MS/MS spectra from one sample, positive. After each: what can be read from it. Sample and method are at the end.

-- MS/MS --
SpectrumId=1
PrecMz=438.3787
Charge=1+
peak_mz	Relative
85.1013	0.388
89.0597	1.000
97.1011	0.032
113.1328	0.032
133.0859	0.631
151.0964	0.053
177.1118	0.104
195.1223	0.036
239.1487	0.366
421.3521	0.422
C23H52NO6+; most likely C23H48O6 as [M+NH4]+. No structure assigned. RT = 6.5 min.
Assigned peaks: 421.3521 C23H49O6+ (NH3 lost) | 239.1487 C10H23O6+ | 151.0964 C6H15O4+ | 85.1013 C6H13+
Chance of each structure for C23H48O6 [M+NH4]+: 2-[2-[2-[2-(2-tridecoxyethoxy)ethoxy]ethoxy]ethoxy]ethanol, CCCCCCCCCCCCCOCCOCCOCCOCCOCCO (0.30) | other (0.70)

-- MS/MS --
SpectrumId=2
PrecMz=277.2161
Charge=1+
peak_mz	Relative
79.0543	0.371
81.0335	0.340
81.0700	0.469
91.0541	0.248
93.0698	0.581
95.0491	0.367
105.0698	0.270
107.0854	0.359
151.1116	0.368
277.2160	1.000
Composition C18H29O2+; not identified further. RT = 7.2 min.
Assigned peaks: 277.2160 C18H29O2+ precursor | 151.1116 C10H15O+ | 107.0854 C8H11+ | 105.0698 C8H9+ | 95.0491 C6H7O+ | 93.0698 C7H9+ | 91.0541 C7H7+ | 81.0700 C6H9+ | 81.0335 C5H5O+ | 79.0543 C6H7+

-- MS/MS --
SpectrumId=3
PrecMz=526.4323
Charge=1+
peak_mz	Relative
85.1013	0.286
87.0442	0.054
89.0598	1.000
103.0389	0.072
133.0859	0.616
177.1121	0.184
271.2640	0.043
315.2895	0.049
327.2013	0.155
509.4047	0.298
C27H60NO8+; most likely C27H56O8 as [M+NH4]+. No structure assigned. RT = 6.6 min.
Assigned peaks: 509.4047 C27H57O8+ (NH3 lost) | 327.2013 C14H31O8+ | 271.2640 C17H35O2+ | 103.0389 C4H7O3+ | 87.0442 C4H7O2+ | 85.1013 C6H13+
Chance of each structure for C27H56O8 [M+NH4]+: CCCCCCCCCCCCCOCCOCCOCCOCCOCCOCCOCCO (0.19) | CCCCCCCCCCCC(C)OCCOCCOCCOCCOCCOCCOCCO (in silico) (0.10) | other (0.71)

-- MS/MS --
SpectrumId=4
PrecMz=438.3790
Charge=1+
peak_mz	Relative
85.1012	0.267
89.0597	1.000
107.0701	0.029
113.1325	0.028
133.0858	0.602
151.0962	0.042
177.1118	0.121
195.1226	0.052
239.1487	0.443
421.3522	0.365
C23H52NO6+; most likely C23H48O6 as [M+NH4]+. No structure assigned. RT = 6.7 min.
Assigned peaks: 421.3522 C23H49O6+ (NH3 lost) | 239.1487 C10H23O6+ | 195.1226 C8H19O5+ | 151.0962 C6H15O4+ | 85.1012 C6H13+
Chance of each structure for C23H48O6 [M+NH4]+: 2-[2-[2-[2-(2-tridecoxyethoxy)ethoxy]ethoxy]ethoxy]ethanol, CCCCCCCCCCCCCOCCOCCOCCOCCOCCO (0.30) | other (0.70)

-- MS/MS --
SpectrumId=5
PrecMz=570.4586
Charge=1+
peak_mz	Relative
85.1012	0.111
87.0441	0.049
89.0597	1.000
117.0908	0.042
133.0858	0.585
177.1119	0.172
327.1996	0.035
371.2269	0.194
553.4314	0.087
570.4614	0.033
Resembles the [M+NH4]+ spectrum of Polidocanol (CCCCCCCCCCCCOCCOCCOCCOCCOCCOCCOCCOCCOCCO, m/z 600.4681); the precursor differs by -CH2O. That gives C29H60O9 ([M+NH4]+). The scaffold is a hypothesis. RT = 6.8 min.
Assigned peaks: 570.4614 C29H64NO9+ precursor | 553.4314 C29H61O9+ (NH3 lost) | 371.2269 C16H35O9+ | 177.1119 C8H17O4+ | 133.0858 C6H13O3+ | 117.0908 C6H13O2+ | 89.0597 C4H9O2+ | 87.0441 C4H7O2+ | 85.1012 C6H13+

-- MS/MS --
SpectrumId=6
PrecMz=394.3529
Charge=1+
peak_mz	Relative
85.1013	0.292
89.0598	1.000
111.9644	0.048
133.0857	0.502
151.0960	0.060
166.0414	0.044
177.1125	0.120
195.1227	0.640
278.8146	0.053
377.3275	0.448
C21H48NO5+; most likely C21H44O5 as [M+NH4]+. No structure assigned. RT = 6.7 min.
Assigned peaks: 195.1227 C8H19O5+ | 151.0960 C6H15O4+ | 85.1013 C6H13+
Chance of each structure for C21H44O5 [M+NH4]+: 2-[2-[2-(2-tridecoxyethoxy)ethoxy]ethoxy]ethanol, CCCCCCCCCCCCCOCCOCCOCCOCCO (0.13) | 2-[2-[2-(2-tridecan-7-yloxyethoxy)ethoxy]ethoxy]ethanol, CCCCCCC(CCCCCC)OCCOCCOCCOCCO (0.06) | CCCCCCCCCCCC(C)OCCOCCOCCOCCO (in silico) (0.04) | other (0.77)

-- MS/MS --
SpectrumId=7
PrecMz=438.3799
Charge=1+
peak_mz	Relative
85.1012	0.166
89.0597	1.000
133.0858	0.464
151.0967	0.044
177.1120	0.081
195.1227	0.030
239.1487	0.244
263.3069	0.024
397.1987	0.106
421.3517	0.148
C23H52NO6+; most likely C23H48O6 as [M+NH4]+. No structure assigned. Likely class: Organooxygen compounds. RT = 6.8 min.
Assigned peaks: 421.3517 C23H49O6+ (NH3 lost) | 239.1487 C10H23O6+ | 151.0967 C6H15O4+ | 85.1012 C6H13+
Chance of each structure for C23H48O6 [M+NH4]+: 2-[2-[2-[2-(2-tridecoxyethoxy)ethoxy]ethoxy]ethoxy]ethanol, CCCCCCCCCCCCCOCCOCCOCCOCCOCCO (0.30) | other (0.70)

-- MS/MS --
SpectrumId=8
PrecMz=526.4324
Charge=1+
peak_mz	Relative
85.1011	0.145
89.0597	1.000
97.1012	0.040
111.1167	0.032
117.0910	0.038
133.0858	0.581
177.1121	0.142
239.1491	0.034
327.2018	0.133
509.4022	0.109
C27H60NO8+; most likely C27H56O8 as [M+NH4]+. No structure assigned. RT = 6.8 min.
Assigned peaks: 327.2018 C14H31O8+ | 97.1012 C7H13+ | 85.1011 C6H13+
Chance of each structure for C27H56O8 [M+NH4]+: CCCCCCCCCCCCCOCCOCCOCCOCCOCCOCCOCCO (0.19) | CCCCCCCCCCCC(C)OCCOCCOCCOCCOCCOCCOCCO (in silico) (0.10) | other (0.71)

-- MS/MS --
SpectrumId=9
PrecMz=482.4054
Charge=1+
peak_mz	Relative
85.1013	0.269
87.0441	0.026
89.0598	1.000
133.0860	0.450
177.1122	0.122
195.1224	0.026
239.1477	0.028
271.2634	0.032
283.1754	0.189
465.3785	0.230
C25H56NO7+; most likely C25H52O7 as [M+NH4]+. No structure assigned. Likely class: Organooxygen compounds. RT = 6.6 min.
Assigned peaks: 465.3785 C25H53O7+ (NH3 lost) | 283.1754 C12H27O7+ | 85.1013 C6H13+
Chance of each structure for C25H52O7 [M+NH4]+: CCCCCCCCCCCCCOCCOCCOCCOCCOCCOCCO (0.30) | CC(C)CCCCCCCCCCOCCOCCOCCOCCOCCOCCO (0.09) | other (0.61)

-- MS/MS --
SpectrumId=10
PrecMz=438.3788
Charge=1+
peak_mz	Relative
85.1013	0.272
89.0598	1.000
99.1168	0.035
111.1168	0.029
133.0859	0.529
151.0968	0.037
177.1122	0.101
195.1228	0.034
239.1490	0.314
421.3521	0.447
C23H52NO6+; most likely C23H48O6 as [M+NH4]+. No structure assigned. RT = 6.6 min.
Assigned peaks: 421.3521 C23H49O6+ (NH3 lost) | 239.1490 C10H23O6+ | 85.1013 C6H13+
Chance of each structure for C23H48O6 [M+NH4]+: 2-[2-[2-[2-(2-tridecoxyethoxy)ethoxy]ethoxy]ethoxy]ethanol, CCCCCCCCCCCCCOCCOCCOCCOCCOCCO (0.30) | other (0.70)

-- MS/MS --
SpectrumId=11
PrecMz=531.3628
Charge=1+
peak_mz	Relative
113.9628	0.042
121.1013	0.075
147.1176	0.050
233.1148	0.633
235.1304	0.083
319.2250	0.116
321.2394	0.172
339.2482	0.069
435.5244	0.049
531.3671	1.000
No confident match or formula. RT = 7.0 min

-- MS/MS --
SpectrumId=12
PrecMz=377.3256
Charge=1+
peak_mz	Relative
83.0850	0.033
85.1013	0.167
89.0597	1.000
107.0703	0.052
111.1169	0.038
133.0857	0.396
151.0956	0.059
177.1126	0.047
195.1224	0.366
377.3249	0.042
C21H45O5+; most likely C21H44O5 as [M+H]+. No structure assigned. RT = 6.9 min.
Assigned peaks: 377.3249 C21H45O5+ precursor | 195.1224 C8H19O5+ | 151.0956 C6H15O4+ | 107.0703 C4H11O3+ | 85.1013 C6H13+
Chance of each structure for C21H44O5 [M+H]+: 2-[2-[2-(2-tridecoxyethoxy)ethoxy]ethoxy]ethanol, CCCCCCCCCCCCCOCCOCCOCCOCCO (0.43) | 2-[2-[2-[2-(11-methyldodecoxy)ethoxy]ethoxy]ethoxy]ethanol, CC(C)CCCCCCCCCCOCCOCCOCCOCCO (0.05) | other (0.52)

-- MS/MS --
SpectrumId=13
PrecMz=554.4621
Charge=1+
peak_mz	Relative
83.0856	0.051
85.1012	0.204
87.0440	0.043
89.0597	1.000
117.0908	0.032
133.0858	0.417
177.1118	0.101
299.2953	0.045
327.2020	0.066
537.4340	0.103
C29H64NO8+; most likely C29H60O8 as [M+NH4]+. No structure assigned. Likely class: Organooxygen compounds. RT = 7.5 min.
Assigned peaks: 537.4340 C29H61O8+ (NH3 lost) | 327.2020 C14H31O8+ | 299.2953 C19H39O2+ | 87.0440 C4H7O2+ | 85.1012 C6H13+ | 83.0856 C6H11+
Chance of each structure for C29H60O8 [M+NH4]+: CCCCCCCCCCCCCCCOCCOCCOCCOCCOCCOCCOCCO (0.48) | other (0.52)

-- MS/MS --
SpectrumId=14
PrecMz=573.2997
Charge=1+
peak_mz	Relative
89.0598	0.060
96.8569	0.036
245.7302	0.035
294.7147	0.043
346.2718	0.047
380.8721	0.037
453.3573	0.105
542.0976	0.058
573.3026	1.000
Unassigned. RT = 7.4 min

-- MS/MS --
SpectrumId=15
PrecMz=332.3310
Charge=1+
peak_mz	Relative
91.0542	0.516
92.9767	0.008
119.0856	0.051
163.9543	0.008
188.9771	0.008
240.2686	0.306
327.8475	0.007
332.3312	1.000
Composition C23H42N+; not identified further. Likely class: Benzene and substituted derivatives. RT = 6.6 min.
Assigned peaks: 332.3312 C23H42N+ precursor | 240.2686 C16H34N+ (C7H8 lost) | 119.0856 C9H11+ | 91.0542 C7H7+

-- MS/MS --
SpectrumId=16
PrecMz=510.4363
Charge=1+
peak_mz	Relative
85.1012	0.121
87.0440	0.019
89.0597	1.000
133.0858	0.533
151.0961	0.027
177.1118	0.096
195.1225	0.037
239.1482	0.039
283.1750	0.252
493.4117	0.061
C27H60NO7+; most likely C27H56O7 as [M+NH4]+. No structure assigned. RT = 7.6 min.
Assigned peaks: 283.1750 C12H27O7+ | 85.1012 C6H13+
Chance of each structure for C27H56O7 [M+NH4]+: CCCCCCCCCCCCCCCOCCOCCOCCOCCOCCOCCO (0.50) | other (0.50)

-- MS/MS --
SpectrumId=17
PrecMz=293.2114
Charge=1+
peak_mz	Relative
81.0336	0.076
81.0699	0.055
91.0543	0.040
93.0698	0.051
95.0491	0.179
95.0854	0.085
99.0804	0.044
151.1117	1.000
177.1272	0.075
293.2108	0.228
Composition C18H29O3+; not identified further. RT = 6.7 min.
Assigned peaks: 293.2108 C18H29O3+ precursor | 177.1272 C12H17O+ | 151.1117 C10H15O+ | 99.0804 C6H11O+ | 95.0854 C7H11+ | 95.0491 C6H7O+ | 93.0698 C7H9+ | 81.0699 C6H9+ | 81.0336 C5H5O+

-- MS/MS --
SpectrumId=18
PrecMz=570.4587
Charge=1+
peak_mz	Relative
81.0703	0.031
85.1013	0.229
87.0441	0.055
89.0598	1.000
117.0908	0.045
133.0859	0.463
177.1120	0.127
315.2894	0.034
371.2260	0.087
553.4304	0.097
C29H64NO9+; most likely C29H60O9 as [M+NH4]+. No structure assigned. Likely class: Organooxygen compounds. RT = 6.7 min.
Assigned peaks: 553.4304 C29H61O9+ (NH3 lost) | 371.2260 C16H35O9+ | 177.1120 C8H17O4+ | 133.0859 C6H13O3+ | 117.0908 C6H13O2+ | 89.0598 C4H9O2+ | 87.0441 C4H7O2+ | 85.1013 C6H13+
Chance of each structure for C29H60O9 [M+NH4]+: CCCCCCCCCCCC(C)OCCOCCOCCOCCOCCOCCOCCOCCO (0.26) | CCCCCCCCCCCCCOCCOCCOCCOCCOCCOCCOCCOCCO (0.14) | CCCCCCCCCCC(CC)OCCOCCOCCOCCOCCOCCOCCOCCO (in silico) (0.04) | CCCCCCC(CCCCCC)OCCOCCOCCOCCOCCOCCOCCOCCO (in silico) (0.03) | other (0.53)

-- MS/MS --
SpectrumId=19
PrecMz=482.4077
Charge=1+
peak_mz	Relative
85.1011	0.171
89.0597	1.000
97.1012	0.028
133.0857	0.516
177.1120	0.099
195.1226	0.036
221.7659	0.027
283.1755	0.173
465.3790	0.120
C25H56NO7+; most likely C25H52O7 as [M+NH4]+. No structure assigned. RT = 6.8 min.
Assigned peaks: 465.3790 C25H53O7+ (NH3 lost) | 283.1755 C12H27O7+ | 85.1011 C6H13+
Chance of each structure for C25H52O7 [M+NH4]+: CCCCCCCCCCCCCOCCOCCOCCOCCOCCOCCO (0.30) | CC(C)CCCCCCCCCCOCCOCCOCCOCCOCCOCCO (0.09) | other (0.61)

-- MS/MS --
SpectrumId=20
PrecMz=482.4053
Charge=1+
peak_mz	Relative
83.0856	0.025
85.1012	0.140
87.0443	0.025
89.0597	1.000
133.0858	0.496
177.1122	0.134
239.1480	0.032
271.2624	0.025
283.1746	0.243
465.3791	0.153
C25H56NO7+; most likely C25H52O7 as [M+NH4]+. No structure assigned. RT = 6.8 min.
Assigned peaks: 465.3791 C25H53O7+ (NH3 lost) | 283.1746 C12H27O7+ | 85.1012 C6H13+
Chance of each structure for C25H52O7 [M+NH4]+: CCCCCCCCCCCCCOCCOCCOCCOCCOCCOCCO (0.30) | CC(C)CCCCCCCCCCOCCOCCOCCOCCOCCOCCO (0.09) | other (0.61)

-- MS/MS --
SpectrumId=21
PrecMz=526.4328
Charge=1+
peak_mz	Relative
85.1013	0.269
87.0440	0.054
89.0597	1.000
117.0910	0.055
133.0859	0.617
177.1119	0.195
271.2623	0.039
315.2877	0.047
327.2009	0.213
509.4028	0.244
C27H60NO8+; most likely C27H56O8 as [M+NH4]+. No structure assigned. RT = 6.7 min.
Assigned peaks: 509.4028 C27H57O8+ (NH3 lost) | 327.2009 C14H31O8+ | 117.0910 C6H13O2+ | 87.0440 C4H7O2+ | 85.1013 C6H13+
Chance of each structure for C27H56O8 [M+NH4]+: CCCCCCCCCCCCCOCCOCCOCCOCCOCCOCCOCCO (0.19) | CCCCCCCCCCCC(C)OCCOCCOCCOCCOCCOCCOCCO (in silico) (0.10) | other (0.71)

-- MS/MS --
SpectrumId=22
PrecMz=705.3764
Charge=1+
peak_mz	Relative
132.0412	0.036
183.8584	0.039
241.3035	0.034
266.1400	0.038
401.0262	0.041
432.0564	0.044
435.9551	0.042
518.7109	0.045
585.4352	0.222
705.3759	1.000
No annotation. RT = 7.5 min

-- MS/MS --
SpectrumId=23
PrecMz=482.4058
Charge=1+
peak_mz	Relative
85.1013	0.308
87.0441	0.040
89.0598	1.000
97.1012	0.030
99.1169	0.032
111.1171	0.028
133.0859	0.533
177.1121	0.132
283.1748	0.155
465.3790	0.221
C25H56NO7+; most likely C25H52O7 as [M+NH4]+. No structure assigned. Likely class: Organooxygen compounds. RT = 6.5 min.
Assigned peaks: 465.3790 C25H53O7+ (NH3 lost) | 283.1748 C12H27O7+ | 87.0441 C4H7O2+ | 85.1013 C6H13+
Chance of each structure for C25H52O7 [M+NH4]+: CCCCCCCCCCCCCOCCOCCOCCOCCOCCOCCO (0.30) | CC(C)CCCCCCCCCCOCCOCCOCCOCCOCCOCCO (0.09) | other (0.61)

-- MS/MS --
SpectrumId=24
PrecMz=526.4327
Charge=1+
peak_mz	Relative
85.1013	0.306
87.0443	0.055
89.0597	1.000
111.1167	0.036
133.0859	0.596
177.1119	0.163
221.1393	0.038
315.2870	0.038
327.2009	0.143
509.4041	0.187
C27H60NO8+; most likely C27H56O8 as [M+NH4]+. No structure assigned. RT = 6.5 min.
Assigned peaks: 509.4041 C27H57O8+ (NH3 lost) | 327.2009 C14H31O8+ | 87.0443 C4H7O2+ | 85.1013 C6H13+
Chance of each structure for C27H56O8 [M+NH4]+: CCCCCCCCCCCCCOCCOCCOCCOCCOCCOCCOCCO (0.19) | CCCCCCCCCCCC(C)OCCOCCOCCOCCOCCOCCOCCO (in silico) (0.10) | other (0.71)

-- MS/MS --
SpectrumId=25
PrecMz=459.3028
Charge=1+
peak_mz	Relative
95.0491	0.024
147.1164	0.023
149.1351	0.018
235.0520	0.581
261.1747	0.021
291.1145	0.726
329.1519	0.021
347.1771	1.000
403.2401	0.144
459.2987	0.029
C28H44O3P+; most likely C28H43O3P as [M+H]+. No structure assigned. RT = 8.5 min.
Assigned peaks: 459.2987 C28H44O3P+ precursor | 403.2401 C24H36O3P+ (C4H8 lost) | 347.1771 C20H28O3P+ | 291.1145 C16H20O3P+ | 235.0520 C12H12O3P+
Chance of each structure for C28H43O3P [M+H]+: bis(2,4-ditert-butylphenyl) hydrogen phosphite, CC(C)(C)c1ccc(OP(O)Oc2ccc(C(C)(C)C)cc2C(C)(C)C)c(C(C)(C)C)c1 (0.49) | bis(3,5-ditert-butylphenyl) hydrogen phosphite, CC(C)(C)c1cc(OP(O)Oc2cc(C(C)(C)C)cc(C(C)(C)C)c2)cc(C(C)(C)C)c1 (0.03) | bis(3,4-ditert-butylphenyl) hydrogen phosphite, CC(C)(C)c1ccc(OP(O)Oc2ccc(C(C)(C)C)c(C(C)(C)C)c2)cc1C(C)(C)C (0.03) | other (0.45)

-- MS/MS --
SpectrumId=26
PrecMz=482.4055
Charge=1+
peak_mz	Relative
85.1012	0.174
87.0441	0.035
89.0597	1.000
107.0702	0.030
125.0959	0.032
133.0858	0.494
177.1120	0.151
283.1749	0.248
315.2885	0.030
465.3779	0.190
C25H56NO7+; most likely C25H52O7 as [M+NH4]+. No structure assigned. RT = 6.7 min.
Assigned peaks: 465.3779 C25H53O7+ (NH3 lost) | 283.1749 C12H27O7+ | 85.1012 C6H13+
Chance of each structure for C25H52O7 [M+NH4]+: CCCCCCCCCCCCCOCCOCCOCCOCCOCCOCCO (0.30) | CC(C)CCCCCCCCCCOCCOCCOCCOCCOCCOCCO (0.09) | other (0.61)

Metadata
Species named by the depositors: Homo sapiens
Mass spectrometer: Q Exactive
Study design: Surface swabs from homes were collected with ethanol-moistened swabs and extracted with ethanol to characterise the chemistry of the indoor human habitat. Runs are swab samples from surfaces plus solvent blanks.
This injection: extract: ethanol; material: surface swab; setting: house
Data set: Homechem LCMS data
Keywords: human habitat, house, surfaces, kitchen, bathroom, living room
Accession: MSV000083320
